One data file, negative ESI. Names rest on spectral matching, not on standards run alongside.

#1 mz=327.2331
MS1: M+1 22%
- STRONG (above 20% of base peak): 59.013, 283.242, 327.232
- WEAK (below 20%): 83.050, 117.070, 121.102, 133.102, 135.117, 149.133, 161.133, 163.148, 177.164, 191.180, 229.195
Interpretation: Lipid FA 22:6 (C22H32O2, [M-H]-), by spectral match. Retention 1.0 min. Collision energy 35.
Peak assignments: 327.232 C22H31O2- (precursor); 283.242 C21H31- (loss of CO2); 229.195 C17H25- (loss of C5H6O2); 191.180 C14H23- (loss of C8H8O2); 177.164 C13H21- (loss of C9H10O2); 163.148 C12H19- (loss of C10H12O2); 161.133 C12H17- (loss of C10H14O2); 149.133 C11H17- (loss of C11H14O2); 135.117 C10H15- (loss of C12H16O2); 133.102 C10H13- (loss of C12H18O2); 121.102 C9H13-; 117.070 C9H9-; 83.050 C5H7O-; 59.013 C2H3O2-

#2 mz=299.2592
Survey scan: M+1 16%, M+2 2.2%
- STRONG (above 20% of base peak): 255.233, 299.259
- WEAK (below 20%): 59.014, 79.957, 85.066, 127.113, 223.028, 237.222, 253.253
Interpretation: The ion is C18H35O3-. (p = 1.00). Retention 1.0 min. Collision energy 35.
Peak assignments: 299.259 C18H35O3- (precursor); 255.233 C16H31O2- (loss of C2H4O); 253.253 C17H33O- (loss of CH2O2); 127.113 C8H15O- (loss of C10H20O2); 85.066 C5H9O-; 59.014 C2H3O2-

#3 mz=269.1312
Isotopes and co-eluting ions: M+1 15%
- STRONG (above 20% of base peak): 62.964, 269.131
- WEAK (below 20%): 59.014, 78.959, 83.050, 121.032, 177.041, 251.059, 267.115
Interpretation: Likely formula C14H23O3P ([M-H]-, ion C14H22O3P-). (p = 0.90). Retention 1.0 min. Collision energy 35.
Peak assignments: 269.131 C14H22O3P- (precursor); 78.959 O3P- (loss of C14H22)
Ranked candidates for C14H23O3P [M-H]-: (2,4-ditert-butylphenyl) dihydrogen phosphite, CC(C)(C)c1ccc(OP(O)O)c(C(C)(C)C)c1 6%; 8-phenyloctyl dihydrogen phosphite, OP(O)OCCCCCCCCc1ccccc1 5%; none of these 89%

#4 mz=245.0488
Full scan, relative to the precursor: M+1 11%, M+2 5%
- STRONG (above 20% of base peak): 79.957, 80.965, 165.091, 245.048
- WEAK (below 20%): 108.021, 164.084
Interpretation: Likely formula C10H14O5S ([M-H]-, ion C10H13O5S-). (p = 0.99). Retention 0.9 min. Collision energy 35.
Peak assignments: 245.048 C10H13O5S- (precursor); 165.091 C10H13O2- (loss of SO3); 164.084 C10H12O2-•; 108.021 C6H4O2-•; 80.965 HO3S- (loss of C10H12O2)
Ranked candidates for C10H14O5S [M-H]-: (3-tert-butyl-4-hydroxyphenyl) hydrogen sulfate, CC(C)(C)c1cc(OS(=O)(=O)O)ccc1O 29%; (2-tert-butyl-4-hydroxyphenyl) hydrogen sulfate, CC(C)(C)c1cc(O)ccc1OS(=O)(=O)O (in silico) 6%; none of these 65%

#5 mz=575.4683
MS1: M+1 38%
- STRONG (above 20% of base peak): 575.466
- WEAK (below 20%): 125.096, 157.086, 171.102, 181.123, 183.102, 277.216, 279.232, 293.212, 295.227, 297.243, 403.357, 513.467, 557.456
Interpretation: Likely formula C36H64O5 ([M-H]-, ion C36H63O5-). Class: Fatty Acyls. (p = 0.98). Retention 1.0 min. Collision energy 35.
Peak assignments: 575.466 C36H63O5- (precursor); 513.467 C35H61O2- (loss of CH2O3); 297.243 C18H33O3-; 295.227 C18H31O3-; 293.212 C18H29O3-; 279.232 C18H31O2-; 277.216 C18H29O2-; 183.102 C10H15O3-; 181.123 C11H17O2-; 171.102 C9H15O3-; 157.086 C8H13O3-; 125.096 C8H13O-

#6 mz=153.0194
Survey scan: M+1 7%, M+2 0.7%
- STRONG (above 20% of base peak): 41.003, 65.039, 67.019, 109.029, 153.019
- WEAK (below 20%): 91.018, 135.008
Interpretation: The ion is C7H5O4-. May be an in-source fragment. (p = 1.00). Retention 0.9 min. Collision energy 35.
Peak assignments: 153.019 C7H5O4- (precursor); 109.029 C6H5O2- (loss of CO2); 67.019 C4H3O- (loss of C3H2O3); 65.039 C5H5- (loss of C2O4); 41.003 C2HO- (loss of C5H4O3)

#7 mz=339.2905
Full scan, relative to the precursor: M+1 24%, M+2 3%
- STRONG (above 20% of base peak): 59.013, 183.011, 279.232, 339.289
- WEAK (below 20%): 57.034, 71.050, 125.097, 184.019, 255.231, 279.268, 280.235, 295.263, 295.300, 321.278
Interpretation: Likely formula C21H40O3 ([M-H]-, ion C21H39O3-). (p = 0.98). Retention 1.0 min. Collision energy 35.
Peak assignments: 339.289 C21H39O3- (precursor); 321.278 C21H37O2- (loss of H2O); 295.300 C20H39O- (loss of CO2); 295.263 C19H35O2- (loss of C2H4O); 279.268 C19H35O- (loss of C2H4O2); 279.232 C18H31O2- (loss of C3H8O); 255.231 C16H31O2- (loss of C5H8O); 125.097 C8H13O-; 71.050 C4H7O-; 59.013 C2H3O2-; 57.034 C3H5O-

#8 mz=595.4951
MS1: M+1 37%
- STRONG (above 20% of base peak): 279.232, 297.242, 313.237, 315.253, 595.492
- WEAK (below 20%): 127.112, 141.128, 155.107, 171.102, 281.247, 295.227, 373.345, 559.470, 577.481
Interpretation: The ion is C36H67O6-. (p = 0.98). Retention 1.0 min. Collision energy 35.
Peak assignments: 595.492 C36H67O6- (precursor); 577.481 C36H65O5- (loss of H2O); 559.470 C36H63O4- (loss of 2 H2O); 373.345 C26H45O-; 315.253 C18H35O4-; 313.237 C18H33O4-; 297.242 C18H33O3-; 295.227 C18H31O3-; 281.247 C18H33O2-; 279.232 C18H31O2-; 171.102 C9H15O3-; 155.107 C9H15O2-; 141.128 C9H17O-; 127.112 C8H15O-

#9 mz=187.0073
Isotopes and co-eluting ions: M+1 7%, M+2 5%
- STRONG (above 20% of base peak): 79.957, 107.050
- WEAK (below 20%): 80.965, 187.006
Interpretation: Likely formula C7H8O4S ([M-H]-, ion C7H7O4S-). (p = 1.00). Retention 0.9 min. Collision energy 35.
Peak assignments: 187.006 C7H7O4S- (precursor); 107.050 C7H7O- (loss of SO3); 80.965 HO3S- (loss of C7H6O)
Ranked candidates for C7H8O4S [M-H]-: p-Cresol sulfate, Cc1ccc(OS(=O)(=O)O)cc1 47%; o-cresol sulfate, Cc1ccccc1OS(=O)(=O)O 5%; none of these 48%

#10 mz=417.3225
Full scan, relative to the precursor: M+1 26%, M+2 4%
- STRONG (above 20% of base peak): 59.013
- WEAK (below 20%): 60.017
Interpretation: The ion is C23H45O6-. (p = 0.93). Retention 1.0 min. Collision energy 35.
Peak assignments: 59.013 C2H3O2-

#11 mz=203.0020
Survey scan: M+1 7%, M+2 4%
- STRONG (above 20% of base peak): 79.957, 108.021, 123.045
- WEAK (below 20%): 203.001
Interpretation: Likely formula C7H8O5S ([M-H]-, ion C7H7O5S-). Class: Organic sulfuric acids and derivatives. (p = 0.99). Retention 0.9 min. Collision energy 35.
Peak assignments: 203.001 C7H7O5S- (precursor); 123.045 C7H7O2- (loss of SO3); 108.021 C6H4O2-•
Ranked candidates for C7H8O5S [M-H]-: 2-Methoxyphenol sulfate, COc1ccccc1OS(=O)(=O)O 12%; 3-Methoxyphenol sulfate, COc1cccc(OS(=O)(=O)O)c1 3%; none of these 85%

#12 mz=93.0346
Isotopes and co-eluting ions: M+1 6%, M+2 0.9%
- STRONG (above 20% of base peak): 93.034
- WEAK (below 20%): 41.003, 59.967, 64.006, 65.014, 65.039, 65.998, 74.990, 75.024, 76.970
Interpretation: Likely formula C6H6O ([M-H]-, ion C6H5O-). (p = 0.96). Retention 0.9 min. Collision energy 35.
Peak assignments: 93.034 C6H5O- (precursor); 65.039 C5H5- (loss of CO); 41.003 C2HO- (loss of C4H4)
Ranked candidates for C6H6O [M-H]-: Phenol, Oc1ccccc1 39%; cyclopenta-2,4-dien-1-ylidenemethanol, OC=C1C=CC=C1 5%; 3-methylidenecyclopenta-1,4-dien-1-ol, C=C1C=CC(O)=C1 5%; none of these 51%

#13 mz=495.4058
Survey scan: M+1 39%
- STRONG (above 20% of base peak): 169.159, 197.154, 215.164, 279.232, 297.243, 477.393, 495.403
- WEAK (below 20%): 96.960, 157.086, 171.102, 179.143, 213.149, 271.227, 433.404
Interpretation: The ion is C30H55O5-. (p = 1.00). Retention 1.0 min. Collision energy 35.
Peak assignments: 495.403 C30H55O5- (precursor); 477.393 C30H53O4- (loss of H2O); 433.404 C29H53O2- (loss of CH2O3); 297.243 C18H33O3- (loss of C12H22O2); 279.232 C18H31O2-; 271.227 C16H31O3-; 215.164 C12H23O3-; 213.149 C12H21O3-; 197.154 C12H21O2-; 179.143 C12H19O-; 171.102 C9H15O3-; 169.159 C11H21O-; 157.086 C8H13O3-

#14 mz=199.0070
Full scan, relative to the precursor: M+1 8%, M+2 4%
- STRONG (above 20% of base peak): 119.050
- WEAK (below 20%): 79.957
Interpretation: Likely formula C8H8O4S ([M-H]-, ion C8H7O4S-). (p = 1.00). Retention 0.8 min. Collision energy 35.
Peak assignments: 119.050 C8H7O- (loss of SO3)
Ranked candidates for C8H8O4S [M-H]-: 4-vinylphenol sulfate, C=Cc1ccc(OS(=O)(=O)O)cc1 18%; (3-ethenylphenyl)oxidanesulfonic acid, C=Cc1cccc(OS(=O)(=O)O)c1 5%; none of these 77%

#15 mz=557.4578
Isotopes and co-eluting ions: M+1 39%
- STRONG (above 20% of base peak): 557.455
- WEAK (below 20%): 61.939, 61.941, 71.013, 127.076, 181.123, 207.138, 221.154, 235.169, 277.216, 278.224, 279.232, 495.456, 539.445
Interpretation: The ion is C36H61O4-. (p = 1.00). Retention 1.0 min. Collision energy 35.
Peak assignments: 557.455 C36H61O4- (precursor); 539.445 C36H59O3- (loss of H2O); 495.456 C35H59O- (loss of CH2O3); 279.232 C18H31O2-; 278.224 C18H30O2-•; 277.216 C18H29O2-; 235.169 C15H23O2-; 221.154 C14H21O2-; 207.138 C13H19O2-; 181.123 C11H17O2-; 127.076 C7H11O2-; 71.013 C3H3O2-

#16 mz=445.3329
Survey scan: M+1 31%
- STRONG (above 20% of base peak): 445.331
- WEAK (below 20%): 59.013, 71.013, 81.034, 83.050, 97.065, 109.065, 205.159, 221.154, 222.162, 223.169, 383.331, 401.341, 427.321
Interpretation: The ion is C28H45O4-. (p = 0.99). Retention 1.0 min. Collision energy 35.
Peak assignments: 445.331 C28H45O4- (precursor); 427.321 C28H43O3- (loss of H2O); 401.341 C27H45O2- (loss of CO2); 383.331 C27H43O- (loss of CH2O3); 223.169 C14H23O2-; 222.162 C14H22O2-•; 221.154 C14H21O2-; 205.159 C14H21O-; 109.065 C7H9O-; 97.065 C6H9O-; 83.050 C5H7O-; 81.034 C5H5O-; 71.013 C3H3O2-; 59.013 C2H3O2-

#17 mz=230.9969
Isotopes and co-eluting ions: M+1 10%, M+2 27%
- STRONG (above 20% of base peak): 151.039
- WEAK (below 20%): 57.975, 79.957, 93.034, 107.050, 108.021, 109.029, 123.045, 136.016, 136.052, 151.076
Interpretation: The ion is C8H7O6S-. (p = 1.00). Retention 0.9 min. Collision energy 35.
Peak assignments: 151.039 C8H7O3- (loss of SO3); 123.045 C7H7O2- (loss of CO4S); 109.029 C6H5O2- (loss of C2H2O4S); 108.021 C6H4O2-•; 107.050 C7H7O- (loss of CO5S); 93.034 C6H5O- (loss of C2H2O5S)

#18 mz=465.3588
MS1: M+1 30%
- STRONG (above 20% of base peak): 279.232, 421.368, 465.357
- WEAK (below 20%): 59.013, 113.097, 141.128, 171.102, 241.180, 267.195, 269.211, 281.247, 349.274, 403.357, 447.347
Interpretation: Likely formula C28H50O5 ([M-H]-, ion C28H49O5-). (p = 0.94). Retention 1.0 min. Collision energy 35.
Peak assignments: 465.357 C28H49O5- (precursor); 447.347 C28H47O4- (loss of H2O); 421.368 C27H49O3- (loss of CO2); 403.357 C27H47O2- (loss of CH2O3); 349.274 C22H37O3- (loss of C6H12O2); 281.247 C18H33O2- (loss of C10H16O3); 279.232 C18H31O2- (loss of C10H18O3); 269.211 C16H29O3- (loss of C12H20O2); 267.195 C16H27O3- (loss of C12H22O2); 241.180 C14H25O3-; 171.102 C9H15O3-; 141.128 C9H17O-; 113.097 C7H13O-; 59.013 C2H3O2-

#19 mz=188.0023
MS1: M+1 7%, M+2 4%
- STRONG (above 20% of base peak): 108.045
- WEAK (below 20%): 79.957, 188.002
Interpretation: Likely formula C6H7NO4S ([M-H]-, ion C6H6NO4S-). (p = 0.95). Retention 1.1 min. Collision energy 35.
Peak assignments: 188.002 C6H6NO4S- (precursor); 108.045 C6H6NO- (loss of SO3)
Ranked candidates for C6H7NO4S [M-H]-: Cc1ccc(OS(=O)(=O)O)cn1 (in silico) 12%; 2-aminophenol-4-sulfonic acid, Nc1cc(S(=O)(=O)O)ccc1O 10%; 6-hydroxyiminocyclohexa-1,3-diene-1-sulfonic acid, O=S(=O)(O)C1=CC=CCC1=NO 6%; 4-aminophenyl hydrogen sulfate, Nc1ccc(OS(=O)(=O)O)cc1 3%; none of these 69%

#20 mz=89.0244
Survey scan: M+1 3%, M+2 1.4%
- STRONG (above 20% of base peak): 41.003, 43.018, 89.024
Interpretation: The ion is C3H5O3-. (p = 1.00). Retention 1.1 min. Collision energy 35.
Peak assignments: 89.024 C3H5O3- (precursor); 43.018 C2H3O- (loss of CH2O2); 41.003 C2HO- (loss of CH4O2)

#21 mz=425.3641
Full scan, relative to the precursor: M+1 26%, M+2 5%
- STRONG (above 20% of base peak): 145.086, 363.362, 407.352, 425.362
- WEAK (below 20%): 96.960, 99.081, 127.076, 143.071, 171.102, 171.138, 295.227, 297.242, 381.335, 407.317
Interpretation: Likely formula C26H50O4 ([M-H]-, ion C26H49O4-). Class: Fatty Acyls. (p = 0.98). Retention 1.0 min. Collision energy 35.
Peak assignments: 425.362 C26H49O4- (precursor); 407.352 C26H47O3- (loss of H2O); 381.335 C24H45O3- (loss of C2H4O); 363.362 C25H47O- (loss of CH2O3); 297.242 C18H33O3- (loss of C8H16O); 295.227 C18H31O3- (loss of C8H18O); 171.138 C10H19O2-; 171.102 C9H15O3-; 145.086 C7H13O3-; 143.071 C7H11O3-; 127.076 C7H11O2-; 99.081 C6H11O-
Ranked candidates for C26H50O4 [M-H]-: Hexacosanedioate, O=C(O)CCCCCCCCCCCCCCCCCCCCCCCCC(=O)O 23%; none of these 77%

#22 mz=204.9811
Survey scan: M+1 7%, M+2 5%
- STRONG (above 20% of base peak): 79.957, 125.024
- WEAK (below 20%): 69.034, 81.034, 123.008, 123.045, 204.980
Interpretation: Likely formula C6H6O6S ([M-H]-, ion C6H5O6S-). Class: Organic sulfuric acids and derivatives. (p = 0.98). Retention 0.9 min. Collision energy 35.
Peak assignments: 204.980 C6H5O6S- (precursor); 125.024 C6H5O3- (loss of SO3); 81.034 C5H5O- (loss of CO5S)
Ranked candidates for C6H6O6S [M-H]-: Pyrogallol-2-O-sulfate, O=S(=O)(O)Oc1c(O)cccc1O 6%; 4-hydroxycatechol sulfate, O=S(=O)(O)Oc1cc(O)ccc1O 6%; Pyrogallol-1-O-sulphate, O=S(=O)(O)Oc1cccc(O)c1O 4%; (3,4-dihydroxyphenyl) hydrogen sulfate, O=S(=O)(O)Oc1ccc(O)c(O)c1 (in silico) 4%; none of these 80%

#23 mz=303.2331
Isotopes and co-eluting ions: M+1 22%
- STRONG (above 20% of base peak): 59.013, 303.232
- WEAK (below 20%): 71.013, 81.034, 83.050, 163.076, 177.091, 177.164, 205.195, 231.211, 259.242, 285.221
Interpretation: Lipid FA 20:4 (C20H32O2, [M-H]-), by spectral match. Retention 1.0 min. Collision energy 35.
Peak assignments: 303.232 C20H31O2- (precursor); 285.221 C20H29O- (loss of H2O); 259.242 C19H31- (loss of CO2); 231.211 C17H27- (loss of C3H4O2); 205.195 C15H25- (loss of C5H6O2); 177.164 C13H21- (loss of C7H10O2); 177.091 C11H13O2- (loss of C9H18); 163.076 C10H11O2- (loss of C10H20); 83.050 C5H7O-; 71.013 C3H3O2-; 59.013 C2H3O2-

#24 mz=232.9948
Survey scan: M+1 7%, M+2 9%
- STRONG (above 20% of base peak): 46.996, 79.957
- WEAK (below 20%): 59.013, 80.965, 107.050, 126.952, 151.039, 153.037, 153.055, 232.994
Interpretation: Likely formula C8H10O4S2 ([M-H]-, ion C8H9O4S2-). (p = 0.98). Retention 0.8 min. Collision energy 35.
Peak assignments: 232.994 C8H9O4S2- (precursor); 153.055 C8H9O3- (loss of OS2); 153.037 C8H9OS- (loss of SO3); 151.039 C8H7O3- (loss of H2OS2); 80.965 HO3S- (loss of C8H8OS); 59.013 C2H3O2- (loss of C6H6O2S2); 46.996 CH3S- (loss of C7H6O4S)
Ranked candidates for C8H10O4S2 [M-H]-: CSCc1ccc(OS(=O)(=O)O)cc1 (in silico) 6%; CSCc1ccccc1OS(=O)(=O)O (in silico) 6%; none of these 88%

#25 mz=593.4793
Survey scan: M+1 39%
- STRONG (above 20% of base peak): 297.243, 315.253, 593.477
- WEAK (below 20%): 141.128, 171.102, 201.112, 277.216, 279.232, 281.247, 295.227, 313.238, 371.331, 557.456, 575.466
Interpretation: Likely formula C36H66O6 ([M-H]-, ion C36H65O6-). (p = 0.93). Retention 1.0 min. Collision energy 35.
Peak assignments: 593.477 C36H65O6- (precursor); 575.466 C36H63O5- (loss of H2O); 557.456 C36H61O4- (loss of 2 H2O); 371.331 C26H43O-; 315.253 C18H35O4-; 313.238 C18H33O4-; 297.243 C18H33O3-; 295.227 C18H31O3-; 281.247 C18H33O2-; 279.232 C18H31O2-; 277.216 C18H29O2-; 201.112 C10H17O4-; 171.102 C9H15O3-; 141.128 C9H17O-

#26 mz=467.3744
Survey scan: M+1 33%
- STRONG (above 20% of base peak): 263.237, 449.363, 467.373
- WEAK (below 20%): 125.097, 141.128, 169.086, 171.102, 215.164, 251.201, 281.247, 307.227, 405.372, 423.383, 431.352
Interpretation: Likely formula C28H52O5 ([M-H]-, ion C28H51O5-). (p = 0.97). Retention 1.0 min. Collision energy 35.
Peak assignments: 467.373 C28H51O5- (precursor); 449.363 C28H49O4- (loss of H2O); 431.352 C28H47O3- (loss of 2 H2O); 423.383 C27H51O3- (loss of CO2); 405.372 C27H49O2- (loss of CH2O3); 307.227 C19H31O3- (loss of C9H20O2); 281.247 C18H33O2- (loss of C10H18O3); 263.237 C18H31O-; 251.201 C16H27O2-; 215.164 C12H23O3-; 171.102 C9H15O3-; 169.086 C9H13O3-; 141.128 C9H17O-; 125.097 C8H13O-

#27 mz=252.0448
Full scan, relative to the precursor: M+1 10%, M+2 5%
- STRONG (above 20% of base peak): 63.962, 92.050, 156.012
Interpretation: Likely formula C10H11N3O3S ([M-H]-, ion C10H10N3O3S-). Class: Benzene and substituted derivatives. (p = 1.00). Retention 1.0 min. Collision energy 35.
Peak assignments: 156.012 C6H6NO2S- (loss of C4H4N2O); 92.050 C6H6N- (loss of C4H4N2O3S)

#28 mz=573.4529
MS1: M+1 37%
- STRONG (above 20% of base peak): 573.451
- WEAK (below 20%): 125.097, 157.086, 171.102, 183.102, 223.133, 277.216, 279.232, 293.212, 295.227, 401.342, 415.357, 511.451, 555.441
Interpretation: The ion is C36H61O5-. (p = 0.99). Retention 1.0 min. Collision energy 35.
Peak assignments: 573.451 C36H61O5- (precursor); 555.441 C36H59O4- (loss of H2O); 295.227 C18H31O3-; 293.212 C18H29O3-; 279.232 C18H31O2-; 277.216 C18H29O2-; 223.133 C13H19O3-; 183.102 C10H15O3-; 171.102 C9H15O3-; 157.086 C8H13O3-; 125.097 C8H13O-

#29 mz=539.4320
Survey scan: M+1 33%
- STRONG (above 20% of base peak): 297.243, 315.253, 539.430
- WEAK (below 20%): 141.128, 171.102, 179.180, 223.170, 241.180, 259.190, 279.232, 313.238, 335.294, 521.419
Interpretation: Likely formula C32H60O6 ([M-H]-, ion C32H59O6-). (p = 0.98). Retention 1.0 min. Collision energy 35.
Peak assignments: 539.430 C32H59O6- (precursor); 521.419 C32H57O5- (loss of H2O); 315.253 C18H35O4-; 313.238 C18H33O4-; 297.243 C18H33O3-; 279.232 C18H31O2-; 259.190 C14H27O4-; 223.170 C14H23O2-; 179.180 C13H23-; 141.128 C9H17O-

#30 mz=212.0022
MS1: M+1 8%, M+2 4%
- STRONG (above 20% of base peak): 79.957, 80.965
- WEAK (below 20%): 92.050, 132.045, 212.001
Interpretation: Likely formula C8H7NO4S ([M-H]-, ion C8H6NO4S-). Class: Organic sulfuric acids and derivatives. (p = 0.98). Retention 1.0 min. Collision energy 35.
Peak assignments: 212.001 C8H6NO4S- (precursor); 132.045 C8H6NO- (loss of SO3); 92.050 C6H6N- (loss of C2O4S); 80.965 HO3S- (loss of C8H5NO)
Ranked candidates for C8H7NO4S [M-H]-: Indoxyl sulfate, O=S(=O)(O)Oc1c[nH]c2ccccc12 30%; O=S(=O)(O)Oc1ccc2[nH]ccc2c1 (in silico) 3%; none of these 67%

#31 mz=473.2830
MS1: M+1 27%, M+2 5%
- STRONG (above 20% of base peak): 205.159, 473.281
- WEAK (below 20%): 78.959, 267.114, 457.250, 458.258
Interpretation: Likely formula C28H43O4P ([M-H]-, ion C28H42O4P-). (p = 0.97). Retention 0.8 min. Collision energy 35.
Peak assignments: 473.281 C28H42O4P- (precursor); 457.250 C27H38O4P- (loss of CH4); 267.114 C14H20O3P-; 205.159 C14H21O-
Ranked candidates for C28H43O4P [M-H]-: bis(2,4-ditert-butylphenyl) hydrogen phosphate, CC(C)(C)c1ccc(OP(=O)(O)Oc2ccc(C(C)(C)C)cc2C(C)(C)C)c(C(C)(C)C)c1 44%; bis(3,5-ditert-butyl-4-hydroxyphenyl)phosphinic acid, CC(C)(C)c1cc(P(=O)(O)c2cc(C(C)(C)C)c(O)c(C(C)(C)C)c2)cc(C(C)(C)C)c1O 11%; bis(3,5-ditert-butylphenyl) hydrogen phosphate, CC(C)(C)c1cc(OP(=O)(O)Oc2cc(C(C)(C)C)cc(C(C)(C)C)c2)cc(C(C)(C)C)c1 4%; none of these 41%

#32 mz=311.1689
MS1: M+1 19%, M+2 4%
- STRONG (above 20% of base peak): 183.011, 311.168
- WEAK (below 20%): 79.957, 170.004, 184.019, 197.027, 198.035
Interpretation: Likely formula C17H28O3S ([M-H]-, ion C17H27O3S-). (p = 0.99). Retention 0.9 min. Collision energy 35.
Peak assignments: 311.168 C17H27O3S- (precursor); 197.027 C9H9O3S- (loss of C8H18); 184.019 C8H8O3S-•; 183.011 C8H7O3S- (loss of C9H20)
Ranked candidates for C17H28O3S [M-H]-: 4-undecan-3-ylbenzenesulfonic acid, CCCCCCCCC(CC)c1ccc(S(=O)(=O)O)cc1 13%; 4-undecan-6-ylbenzenesulfonic acid, CCCCCC(CCCCC)c1ccc(S(=O)(=O)O)cc1 11%; C11-LAS, CCCCCCC(CCCC)c1ccc(S(=O)(=O)O)cc1 7%; 4-undecan-2-ylbenzenesulfonic acid, CCCCCCCCCC(C)c1ccc(S(=O)(=O)O)cc1 7%; none of these 62%

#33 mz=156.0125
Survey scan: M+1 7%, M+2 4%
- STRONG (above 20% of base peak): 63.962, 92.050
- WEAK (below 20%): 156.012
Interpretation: The ion is C6H6NO2S-. May be an in-source fragment. (p = 1.00). Retention 1.1 min. Collision energy 35.
Peak assignments: 156.012 C6H6NO2S- (precursor); 92.050 C6H6N- (loss of O2S)

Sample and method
Organism: Homo sapiens
Mass spectrometer: Thermo Orbitrap Fusion Lumos Tribrid
Preparation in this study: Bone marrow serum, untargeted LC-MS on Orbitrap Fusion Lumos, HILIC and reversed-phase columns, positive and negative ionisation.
Material: bone marrow serum
Clinical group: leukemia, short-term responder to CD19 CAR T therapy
Method: HILIC negative
Time: day 28 after CAR T infusion
Treatment: CD19 CAR T cell therapy
Data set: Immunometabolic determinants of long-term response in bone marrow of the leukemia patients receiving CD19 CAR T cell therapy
